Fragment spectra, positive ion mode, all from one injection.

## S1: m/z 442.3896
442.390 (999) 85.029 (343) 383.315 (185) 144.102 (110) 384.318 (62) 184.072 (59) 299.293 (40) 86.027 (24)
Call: [M+H]+ of CAR 19:0, C26H51NO4 (rule-based lipid annotation). It comes off at 8.3 min.
Assigned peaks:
442.390 precursor
383.315 C23H43O4+ (loss of C3H9N)
299.293 C19H39O2+
144.102 C7H14NO2+
85.029 C4H5O2+

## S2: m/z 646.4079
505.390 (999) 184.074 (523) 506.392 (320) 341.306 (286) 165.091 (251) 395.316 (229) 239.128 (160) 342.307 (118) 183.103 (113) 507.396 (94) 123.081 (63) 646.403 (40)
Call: Composition C33H61NO9P+; not identified further. Class: Glycerophospholipids. Estimated probability 0.93. It comes off at 8.4 min.
Assigned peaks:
646.403 precursor
505.390 C31H53O5+
395.316 C24H43O4+
341.306 C21H41O3+
239.128 C13H19O4+
165.091 C10H13O2+
123.081 C8H11O+

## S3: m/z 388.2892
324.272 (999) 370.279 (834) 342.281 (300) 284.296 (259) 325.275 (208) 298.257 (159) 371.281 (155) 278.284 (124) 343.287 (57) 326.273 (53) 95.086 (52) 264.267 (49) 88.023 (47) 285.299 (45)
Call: Ion C21H42NO3S+, likely [M+H]+ of C21H41NO3S; structure open. Estimated probability 0.87. It comes off at 8.2 min.
Assigned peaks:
370.279 C21H40NO2S+ (loss of H2O)
342.281 C20H40NOS+ (loss of CH2O2)
324.272 C20H38NS+ (loss of CH2O2 + H2O)
298.257 C18H36NS+ (loss of C3H6O3)
284.296 C18H38NO+
278.284 C19H36N+
95.086 C7H11+

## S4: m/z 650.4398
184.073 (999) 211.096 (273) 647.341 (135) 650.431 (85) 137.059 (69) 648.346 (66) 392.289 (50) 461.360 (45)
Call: Ion C33H65NO9P+, likely [M+H]+ of C33H64NO9P; structure open. Class: Glycerophospholipids. Estimated probability 0.91. It comes off at 8.1 min.
Assigned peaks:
211.096 C11H15O4+
137.059 C8H9O2+

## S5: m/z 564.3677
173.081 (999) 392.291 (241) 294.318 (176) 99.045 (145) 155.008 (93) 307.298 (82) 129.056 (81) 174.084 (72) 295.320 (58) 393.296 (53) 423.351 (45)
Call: Ion C28H55NO8P+, likely [M+H]+ of C28H54NO8P; structure open. Class: Glycerophospholipids. Estimated probability 0.94. It comes off at 8.2 min.
Assigned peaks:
392.291 C20H43NO4P+
173.081 C8H13O4+
129.056 C6H9O3+
99.045 C5H7O2+

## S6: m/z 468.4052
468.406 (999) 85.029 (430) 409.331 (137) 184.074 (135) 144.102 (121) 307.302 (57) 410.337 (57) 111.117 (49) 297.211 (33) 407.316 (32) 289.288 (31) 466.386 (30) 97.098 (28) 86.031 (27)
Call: acylcarnitine; CAR 21:1; C28H53NO4; [M+H]+. It comes off at 8.4 min.
Assigned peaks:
468.406 precursor
409.331 C25H45O4+ (loss of C3H9N)
289.288 C21H37+
144.102 C7H14NO2+
111.117 C8H15+
85.029 C4H5O2+

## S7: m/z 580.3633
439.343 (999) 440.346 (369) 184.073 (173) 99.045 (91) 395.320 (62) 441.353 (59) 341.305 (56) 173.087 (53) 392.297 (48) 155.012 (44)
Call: Composition C28H55NO9P+; not identified further. Class: Glycerophospholipids. Estimated probability 0.98. It comes off at 7.9 min.
Assigned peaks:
439.343 C26H47O5+
341.305 C21H41O3+
99.045 C5H7O2+

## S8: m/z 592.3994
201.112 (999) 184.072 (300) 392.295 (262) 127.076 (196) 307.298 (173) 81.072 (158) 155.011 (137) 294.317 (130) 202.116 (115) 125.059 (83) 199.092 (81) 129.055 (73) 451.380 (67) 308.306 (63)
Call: Composition C30H59NO8P+; not identified further. Class: Glycerophospholipids. Estimated probability 0.93. It comes off at 8.4 min.
Assigned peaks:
451.380 C28H51O4+
307.298 C21H39O+
294.317 C20H40N+
201.112 C10H17O4+
155.011 C3H8O5P+
129.055 C6H9O3+
127.076 C7H11O2+
125.059 C7H9O2+

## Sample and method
Source given for the study: food metagenome
Acquired on: maXis
Preparation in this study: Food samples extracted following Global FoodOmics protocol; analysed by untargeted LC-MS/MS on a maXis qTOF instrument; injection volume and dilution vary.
Material: ground bison
Data set: GFOP - subsets - Qemistree
Keywords: food, global foodomics
